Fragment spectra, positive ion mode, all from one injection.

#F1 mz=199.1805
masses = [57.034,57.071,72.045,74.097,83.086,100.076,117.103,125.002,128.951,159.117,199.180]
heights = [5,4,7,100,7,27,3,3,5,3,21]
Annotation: Ion C11H23N2O+, likely [M+H]+ of C11H22N2O; structure open. Confidence 0.95. Retention 9.3 min.
Possible structures for C11H22N2O [M+H]+ (probability): 3-cyclohexyl-1,1-diethylurea, CCN(CC)C(=O)NC1CCCCC1 (0.20); something else (0.80)
Peak assignments: 57.034 C3H5O+; 72.045 C3H6NO+; 74.097 C4H12N+; 83.086 C6H11+; 100.076 C5H10NO+ (C6H13N lost); 199.180 precursor

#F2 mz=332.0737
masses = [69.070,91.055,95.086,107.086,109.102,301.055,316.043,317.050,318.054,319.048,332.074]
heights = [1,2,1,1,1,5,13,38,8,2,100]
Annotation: No annotation. Retention 9.7 min.

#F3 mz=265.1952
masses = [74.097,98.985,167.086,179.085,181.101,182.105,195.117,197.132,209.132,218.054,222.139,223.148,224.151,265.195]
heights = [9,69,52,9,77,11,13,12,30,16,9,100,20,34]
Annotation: The ion is C20H25+. Confidence 1.00. Retention 9.0 min.
Peak assignments: 167.086 C13H11+ (C7H14 lost); 179.085 C14H11+ (C6H14 lost); 181.101 C14H13+ (C6H12 lost); 195.117 C15H15+ (C5H10 lost); 197.132 C15H17+ (C5H8 lost); 209.132 C16H17+ (C4H8 lost); 223.148 C17H19+ (C3H6 lost); 265.195 precursor

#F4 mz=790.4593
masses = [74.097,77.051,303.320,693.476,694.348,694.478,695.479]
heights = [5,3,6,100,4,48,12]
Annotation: No confident match or formula. Retention 9.3 min.

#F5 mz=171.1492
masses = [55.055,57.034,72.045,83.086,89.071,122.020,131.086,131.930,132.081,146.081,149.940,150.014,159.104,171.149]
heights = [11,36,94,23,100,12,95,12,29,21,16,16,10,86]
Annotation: Ion C9H19N2O+, likely [M+H]+ of C9H18N2O; structure open. Confidence 0.97. Retention 9.4 min.
Peak assignments: 55.055 C4H7+; 57.034 C3H5O+; 72.045 C3H6NO+ (C6H13N lost); 83.086 C6H11+ (C3H8N2O lost); 89.071 C3H9N2O+ (C6H10 lost); 171.149 precursor

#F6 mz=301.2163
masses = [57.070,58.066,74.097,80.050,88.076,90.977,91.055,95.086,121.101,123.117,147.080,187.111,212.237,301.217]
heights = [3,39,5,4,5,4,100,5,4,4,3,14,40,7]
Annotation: The ion is C20H29O2+. Confidence 0.94. Retention 9.0 min.
Peak assignments: 91.055 C7H7+; 95.086 C7H11+; 187.111 C13H15O+; 301.217 precursor

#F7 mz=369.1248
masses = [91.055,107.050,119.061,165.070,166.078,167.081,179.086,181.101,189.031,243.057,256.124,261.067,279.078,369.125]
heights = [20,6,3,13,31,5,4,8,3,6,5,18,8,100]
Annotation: The ion is C21H22O4P+. Likely class: Organic phosphoric acids and derivatives. Confidence 1.00. Retention 9.7 min.
Peak assignments: 91.055 C7H7+; 107.050 C7H7O+; 165.070 C13H9+; 166.078 C13H10+•; 179.086 C14H11+; 181.101 C14H13+; 189.031 C7H10O4P+; 256.124 C20H16+•; 261.067 C14H14O3P+; 279.078 C14H16O4P+ (C7H6 lost); 369.125 precursor

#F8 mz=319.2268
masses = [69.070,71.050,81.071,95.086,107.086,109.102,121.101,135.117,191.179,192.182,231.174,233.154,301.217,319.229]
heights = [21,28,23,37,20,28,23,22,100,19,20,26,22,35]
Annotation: The ion is C20H31O3+. Confidence 1.00. Retention 9.5 min.
Peak assignments: 69.070 C5H9+; 71.050 C4H7O+; 81.071 C6H9+; 95.086 C7H11+; 107.086 C8H11+; 109.102 C8H13+; 121.101 C9H13+; 135.117 C10H15+; 191.179 C14H23+; 231.174 C16H23O+ (C4H8O2 lost); 233.154 C15H21O2+ (C5H10O lost); 301.217 C20H29O2+ (H2O lost); 319.229 precursor

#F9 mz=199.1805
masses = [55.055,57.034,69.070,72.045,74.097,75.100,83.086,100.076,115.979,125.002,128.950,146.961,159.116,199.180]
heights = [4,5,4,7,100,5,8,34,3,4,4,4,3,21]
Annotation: Ion C11H23N2O+, likely [M+H]+ of C11H22N2O; structure open. Likely class: Organic carbonic acids and derivatives. Confidence 0.93. Retention 9.1 min.
Possible structures for C11H22N2O [M+H]+ (probability): 3-cyclohexyl-1,1-diethylurea, CCN(CC)C(=O)NC1CCCCC1 (0.20); something else (0.80)
Peak assignments: 55.055 C4H7+; 57.034 C3H5O+; 72.045 C3H6NO+; 74.097 C4H12N+; 83.086 C6H11+; 100.076 C5H10NO+ (C6H13N lost); 199.180 precursor

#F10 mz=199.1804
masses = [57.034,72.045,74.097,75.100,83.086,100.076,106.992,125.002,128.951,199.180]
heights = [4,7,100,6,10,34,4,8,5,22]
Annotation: Ion C11H23N2O+, likely [M+H]+ of C11H22N2O; structure open. Likely class: Organic carbonic acids and derivatives. Confidence 0.97. Retention 8.9 min.
Possible structures for C11H22N2O [M+H]+ (probability): 3-cyclohexyl-1,1-diethylurea, CCN(CC)C(=O)NC1CCCCC1 (0.45); something else (0.55)
Peak assignments: 72.045 C3H6NO+; 74.097 C4H12N+; 83.086 C6H11+; 100.076 C5H10NO+ (C6H13N lost); 199.180 precursor

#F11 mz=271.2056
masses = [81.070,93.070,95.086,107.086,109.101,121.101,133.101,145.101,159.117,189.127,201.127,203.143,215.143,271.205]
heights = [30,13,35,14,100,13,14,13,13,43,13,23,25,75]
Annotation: The ion is C19H27O+. Confidence 1.00. Retention 9.5 min.
Peak assignments: 81.070 C6H9+; 93.070 C7H9+; 95.086 C7H11+; 107.086 C8H11+; 109.101 C8H13+; 121.101 C9H13+; 133.101 C10H13+; 145.101 C11H13+; 159.117 C12H15+; 189.127 C13H17O+ (C6H10 lost); 201.127 C14H17O+ (C5H10 lost); 203.143 C14H19O+ (C5H8 lost); 215.143 C15H19O+ (C4H8 lost); 271.205 precursor

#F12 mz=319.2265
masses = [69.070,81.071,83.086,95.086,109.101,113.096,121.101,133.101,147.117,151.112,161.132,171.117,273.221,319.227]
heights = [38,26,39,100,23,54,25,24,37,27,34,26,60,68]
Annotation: The ion is C20H31O3+. Confidence 1.00. Retention 8.9 min.
Peak assignments: 69.070 C5H9+; 81.071 C6H9+; 83.086 C6H11+; 95.086 C7H11+; 109.101 C8H13+; 113.096 C7H13O+; 121.101 C9H13+; 133.101 C10H13+; 147.117 C11H15+; 151.112 C10H15O+; 161.132 C12H17+; 171.117 C13H15+; 273.221 C19H29O+ (CH2O2 lost); 319.227 precursor

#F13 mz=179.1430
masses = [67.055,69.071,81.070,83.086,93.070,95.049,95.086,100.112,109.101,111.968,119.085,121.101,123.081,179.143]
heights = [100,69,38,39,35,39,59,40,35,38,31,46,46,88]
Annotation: The ion is C12H19O+. Confidence 1.00. Retention 8.9 min.
Peak assignments: 67.055 C5H7+; 69.071 C5H9+; 81.070 C6H9+ (C6H10O lost); 83.086 C6H11+ (C6H8O lost); 93.070 C7H9+ (C5H10O lost); 95.049 C6H7O+ (C6H12 lost); 95.086 C7H11+ (C5H8O lost); 109.101 C8H13+ (C4H6O lost); 119.085 C9H11+ (C3H8O lost); 121.101 C9H13+ (C3H6O lost); 123.081 C8H11O+ (C4H8 lost); 179.143 precursor

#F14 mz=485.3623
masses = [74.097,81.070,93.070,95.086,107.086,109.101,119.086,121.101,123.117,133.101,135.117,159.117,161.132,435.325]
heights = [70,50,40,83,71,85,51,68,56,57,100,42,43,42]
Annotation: The ion is C31H49O4+. Likely class: Prenol lipids. Confidence 1.00. Retention 9.6 min.
Peak assignments: 81.070 C6H9+; 93.070 C7H9+; 95.086 C7H11+; 107.086 C8H11+; 109.101 C8H13+; 119.086 C9H11+; 121.101 C9H13+; 123.117 C9H15+; 133.101 C10H13+; 135.117 C10H15+; 159.117 C12H15+; 161.132 C12H17+

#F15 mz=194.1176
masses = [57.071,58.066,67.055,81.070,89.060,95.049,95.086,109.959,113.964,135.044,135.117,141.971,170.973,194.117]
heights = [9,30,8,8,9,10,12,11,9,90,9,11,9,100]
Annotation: The ion is C11H16NO2+. Confidence 0.93. Retention 9.2 min.
Peak assignments: 57.071 C4H9+; 58.066 C3H8N+; 67.055 C5H7+; 81.070 C6H9+; 95.049 C6H7O+ (C5H9NO lost); 95.086 C7H11+ (C4H5NO2 lost); 135.044 C8H7O2+ (C3H9N lost); 135.117 C10H15+ (CHNO2 lost); 194.117 precursor

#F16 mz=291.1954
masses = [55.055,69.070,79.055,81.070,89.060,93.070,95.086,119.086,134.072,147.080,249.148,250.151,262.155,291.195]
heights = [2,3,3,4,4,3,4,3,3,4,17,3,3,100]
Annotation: The ion is C18H27O3+. Confidence 0.99. Retention 8.9 min.
Peak assignments: 55.055 C4H7+; 69.070 C5H9+; 79.055 C6H7+; 81.070 C6H9+; 93.070 C7H9+; 95.086 C7H11+; 119.086 C9H11+; 134.072 C9H10O+•; 147.080 C10H11O+; 249.148 C15H21O3+ (C3H6 lost); 291.195 precursor

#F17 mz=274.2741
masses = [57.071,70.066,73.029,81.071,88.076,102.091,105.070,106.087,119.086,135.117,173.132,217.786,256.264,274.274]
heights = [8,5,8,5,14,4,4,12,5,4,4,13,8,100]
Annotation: The ion is C16H36NO2+. Confidence 1.00. Retention 9.0 min.
Peak assignments: 57.071 C4H9+; 73.029 C3H5O2+; 81.071 C6H9+; 135.117 C10H15+; 256.264 C16H34NO+ (H2O lost); 274.274 precursor

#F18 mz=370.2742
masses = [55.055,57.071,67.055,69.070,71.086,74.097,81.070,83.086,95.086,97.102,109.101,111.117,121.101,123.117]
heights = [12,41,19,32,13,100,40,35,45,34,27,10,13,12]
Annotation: The ion is C24H36NO2+. Confidence 0.98. Retention 9.3 min.
Peak assignments: 55.055 C4H7+; 57.071 C4H9+; 67.055 C5H7+; 69.070 C5H9+; 71.086 C5H11+; 74.097 C4H12N+; 81.070 C6H9+; 83.086 C6H11+; 95.086 C7H11+; 97.102 C7H13+; 109.101 C8H13+; 111.117 C8H15+; 121.101 C9H13+; 123.117 C9H15+

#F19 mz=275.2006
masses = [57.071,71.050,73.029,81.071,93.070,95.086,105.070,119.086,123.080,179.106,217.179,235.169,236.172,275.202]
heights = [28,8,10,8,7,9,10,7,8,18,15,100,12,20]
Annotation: The ion is C18H27O2+. Confidence 1.00. Retention 9.3 min.
Peak assignments: 57.071 C4H9+; 71.050 C4H7O+; 73.029 C3H5O2+; 81.071 C6H9+; 93.070 C7H9+; 95.086 C7H11+; 105.070 C8H9+; 119.086 C9H11+; 123.080 C8H11O+; 179.106 C11H15O2+ (C7H12 lost); 235.169 C15H23O2+ (C3H4 lost); 275.202 precursor

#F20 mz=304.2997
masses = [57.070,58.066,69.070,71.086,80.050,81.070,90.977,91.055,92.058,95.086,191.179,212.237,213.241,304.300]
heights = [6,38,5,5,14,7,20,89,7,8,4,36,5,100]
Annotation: [M]+ of C21H38N: Benzododecinium, CCCCCCCCCCCC[N+](C)(C)Cc1ccccc1, or an isomer much like it. Likely class: Benzene and substituted derivatives. Confidence 0.90. Retention 9.2 min.
Possible structures for C21H38N [M]+ (probability): Benzododecinium, CCCCCCCCCCCC[N+](C)(C)Cc1ccccc1 (0.90); something else (0.10)
Peak assignments: 57.070 C4H9+; 58.066 C3H8N+; 69.070 C5H9+; 71.086 C5H11+; 80.050 C5H6N+; 81.070 C6H9+; 91.055 C7H7+; 95.086 C7H11+; 191.179 C14H23+; 212.237 C14H30N+ (C7H8 lost); 304.300 precursor

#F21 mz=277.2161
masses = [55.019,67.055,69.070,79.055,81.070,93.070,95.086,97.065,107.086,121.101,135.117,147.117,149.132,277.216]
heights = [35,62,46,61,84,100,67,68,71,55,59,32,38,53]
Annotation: The ion is C18H29O2+. Confidence 1.00. Retention 9.8 min.
Peak assignments: 55.019 C3H3O+; 67.055 C5H7+; 69.070 C5H9+; 79.055 C6H7+; 81.070 C6H9+; 93.070 C7H9+; 95.086 C7H11+; 97.065 C6H9O+; 107.086 C8H11+; 121.101 C9H13+; 135.117 C10H15+; 147.117 C11H15+; 149.132 C11H17+; 277.216 precursor

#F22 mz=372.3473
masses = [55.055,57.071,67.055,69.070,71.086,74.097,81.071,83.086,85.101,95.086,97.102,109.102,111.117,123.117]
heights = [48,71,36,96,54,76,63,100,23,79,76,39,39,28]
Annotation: The ion is C22H46NO3+. Confidence 0.99. Retention 9.3 min.
Peak assignments: 55.055 C4H7+; 57.071 C4H9+; 67.055 C5H7+; 69.070 C5H9+; 71.086 C5H11+; 81.071 C6H9+; 83.086 C6H11+; 85.101 C6H13+; 95.086 C7H11+; 97.102 C7H13+; 109.102 C8H13+; 111.117 C8H15+; 123.117 C9H15+

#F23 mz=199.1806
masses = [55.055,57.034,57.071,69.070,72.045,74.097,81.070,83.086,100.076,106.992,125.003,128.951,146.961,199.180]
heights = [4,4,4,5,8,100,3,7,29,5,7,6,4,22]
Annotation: Ion C11H23N2O+, likely [M+H]+ of C11H22N2O; structure open. Likely class: Organic carbonic acids and derivatives. Confidence 0.93. Retention 9.0 min.
Possible structures for C11H22N2O [M+H]+ (probability): 3-cyclohexyl-1,1-diethylurea, CCN(CC)C(=O)NC1CCCCC1 (0.20); something else (0.80)
Peak assignments: 57.071 C4H9+; 69.070 C5H9+; 72.045 C3H6NO+; 74.097 C4H12N+; 83.086 C6H11+; 100.076 C5H10NO+ (C6H13N lost); 199.180 precursor

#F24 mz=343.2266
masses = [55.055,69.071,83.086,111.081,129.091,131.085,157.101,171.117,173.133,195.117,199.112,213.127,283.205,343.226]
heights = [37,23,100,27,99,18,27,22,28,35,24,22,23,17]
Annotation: The ion is C22H31O3+. Confidence 1.00. Retention 8.9 min.
Peak assignments: 55.055 C4H7+; 69.071 C5H9+; 83.086 C6H11+; 111.081 C7H11O+; 129.091 C7H13O2+; 131.085 C10H11+; 157.101 C12H13+; 171.117 C13H15+; 173.133 C13H17+; 195.117 C15H15+; 199.112 C14H15O+; 213.127 C15H17O+; 343.226 precursor

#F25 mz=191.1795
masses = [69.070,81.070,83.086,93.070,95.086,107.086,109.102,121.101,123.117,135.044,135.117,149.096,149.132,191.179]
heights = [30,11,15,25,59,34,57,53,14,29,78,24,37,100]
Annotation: The ion is C14H23+. May be an in-source fragment. Confidence 1.00. Retention 9.5 min.
Peak assignments: 69.070 C5H9+; 81.070 C6H9+; 83.086 C6H11+; 93.070 C7H9+ (C7H14 lost); 95.086 C7H11+ (C7H12 lost); 107.086 C8H11+ (C6H12 lost); 109.102 C8H13+ (C6H10 lost); 121.101 C9H13+ (C5H10 lost); 123.117 C9H15+ (C5H8 lost); 135.117 C10H15+ (C4H8 lost); 149.132 C11H17+ (C3H6 lost); 191.179 precursor

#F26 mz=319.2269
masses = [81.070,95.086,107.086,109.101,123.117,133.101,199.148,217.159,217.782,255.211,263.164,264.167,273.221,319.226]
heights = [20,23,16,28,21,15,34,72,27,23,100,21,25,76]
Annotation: The ion is C20H31O3+. Likely class: Prenol lipids. Confidence 1.00. Retention 9.3 min.
Peak assignments: 81.070 C6H9+; 95.086 C7H11+; 107.086 C8H11+; 109.101 C8H13+; 123.117 C9H15+; 133.101 C10H13+; 199.148 C15H19+; 217.159 C15H21O+; 255.211 C19H27+ (CH2O2 + H2O lost); 263.164 C16H23O3+ (C4H8 lost); 273.221 C19H29O+ (CH2O2 lost); 319.226 precursor

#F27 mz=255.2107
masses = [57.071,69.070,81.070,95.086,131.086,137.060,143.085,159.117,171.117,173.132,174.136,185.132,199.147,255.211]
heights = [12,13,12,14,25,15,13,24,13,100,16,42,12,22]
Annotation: The ion is C19H27+. Confidence 1.00. Retention 9.4 min.
Peak assignments: 57.071 C4H9+; 69.070 C5H9+; 81.070 C6H9+; 95.086 C7H11+; 131.086 C10H11+; 143.085 C11H11+; 159.117 C12H15+ (C7H12 lost); 171.117 C13H15+ (C6H12 lost); 173.132 C13H17+ (C6H10 lost); 185.132 C14H17+ (C5H10 lost); 255.211 precursor

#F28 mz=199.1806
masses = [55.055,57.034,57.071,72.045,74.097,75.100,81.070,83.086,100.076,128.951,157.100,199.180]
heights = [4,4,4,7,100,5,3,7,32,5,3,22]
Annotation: Ion C11H23N2O+, likely [M+H]+ of C11H22N2O; structure open. Likely class: Organic carbonic acids and derivatives. Confidence 0.94. Retention 9.4 min.
Possible structures for C11H22N2O [M+H]+ (probability): 3-cyclohexyl-1,1-diethylurea, CCN(CC)C(=O)NC1CCCCC1 (0.20); something else (0.80)
Peak assignments: 57.034 C3H5O+; 72.045 C3H6NO+; 74.097 C4H12N+; 83.086 C6H11+; 100.076 C5H10NO+ (C6H13N lost); 199.180 precursor

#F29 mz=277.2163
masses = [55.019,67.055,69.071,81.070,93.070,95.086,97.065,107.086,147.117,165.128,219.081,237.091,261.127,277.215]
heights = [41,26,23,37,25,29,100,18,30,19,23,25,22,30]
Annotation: The ion is C18H29O2+. Confidence 1.00. Retention 9.4 min.
Peak assignments: 55.019 C3H3O+; 67.055 C5H7+; 69.071 C5H9+; 81.070 C6H9+; 93.070 C7H9+; 95.086 C7H11+; 97.065 C6H9O+; 107.086 C8H11+; 147.117 C11H15+; 165.128 C11H17O+; 277.215 precursor

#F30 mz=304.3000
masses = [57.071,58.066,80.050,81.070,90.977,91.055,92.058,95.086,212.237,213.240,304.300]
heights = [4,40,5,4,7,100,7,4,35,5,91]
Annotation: [M]+ of C21H38N: Benzododecinium, CCCCCCCCCCCC[N+](C)(C)Cc1ccccc1, or an isomer much like it. Likely class: Benzene and substituted derivatives. Confidence 0.93. Retention 9.0 min.
Possible structures for C21H38N [M]+ (probability): Benzododecinium, CCCCCCCCCCCC[N+](C)(C)Cc1ccccc1 (0.93); something else (0.07)
Peak assignments: 58.066 C3H8N+; 80.050 C5H6N+; 91.055 C7H7+; 212.237 C14H30N+ (C7H8 lost); 304.300 precursor

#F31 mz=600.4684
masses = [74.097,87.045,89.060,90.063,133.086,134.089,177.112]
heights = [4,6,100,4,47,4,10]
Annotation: [M+NH4]+ of C30H62O10: Polidocanol, CCCCCCCCCCCCOCCOCCOCCOCCOCCOCCOCCOCCOCCO, or an isomer much like it. Likely class: Organooxygen compounds. Confidence 0.98. Retention 9.5 min.
Possible structures for C30H62O10 [M+NH4]+ (probability): Polidocanol, CCCCCCCCCCCCOCCOCCOCCOCCOCCOCCOCCOCCOCCO (0.44); something else (0.56)
Peak assignments: 87.045 C4H7O2+; 89.060 C4H9O2+; 133.086 C6H13O3+; 177.112 C8H17O4+

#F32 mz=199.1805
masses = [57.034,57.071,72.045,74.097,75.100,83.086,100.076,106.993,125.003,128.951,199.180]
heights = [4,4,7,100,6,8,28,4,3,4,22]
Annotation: Ion C11H23N2O+, likely [M+H]+ of C11H22N2O; structure open. Likely class: Organic carbonic acids and derivatives. Confidence 0.97. Retention 9.2 min.
Possible structures for C11H22N2O [M+H]+ (probability): 3-cyclohexyl-1,1-diethylurea, CCN(CC)C(=O)NC1CCCCC1 (0.45); something else (0.55)
Peak assignments: 57.034 C3H5O+; 72.045 C3H6NO+; 74.097 C4H12N+; 83.086 C6H11+; 100.076 C5H10NO+ (C6H13N lost); 199.180 precursor

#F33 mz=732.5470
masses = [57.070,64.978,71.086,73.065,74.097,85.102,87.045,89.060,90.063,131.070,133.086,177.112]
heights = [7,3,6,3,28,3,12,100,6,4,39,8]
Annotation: The ion is C36H78NO13+. Likely class: Organooxygen compounds. Confidence 0.98. Retention 9.4 min.
Peak assignments: 57.070 C4H9+; 71.086 C5H11+; 87.045 C4H7O2+; 89.060 C4H9O2+; 133.086 C6H13O3+; 177.112 C8H17O4+

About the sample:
Source given for the study: environmental samples
Instrument: Q Exactive HF
Preparation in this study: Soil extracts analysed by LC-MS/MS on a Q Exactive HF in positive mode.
Material: forest soil
Setting: forest
Method: positive mode LC-MS/MS, Q Exactive HF
Data set: Tuebingen Forest Soil Meta-Metabolome
Keywords: Soil, Meta-Metabolome
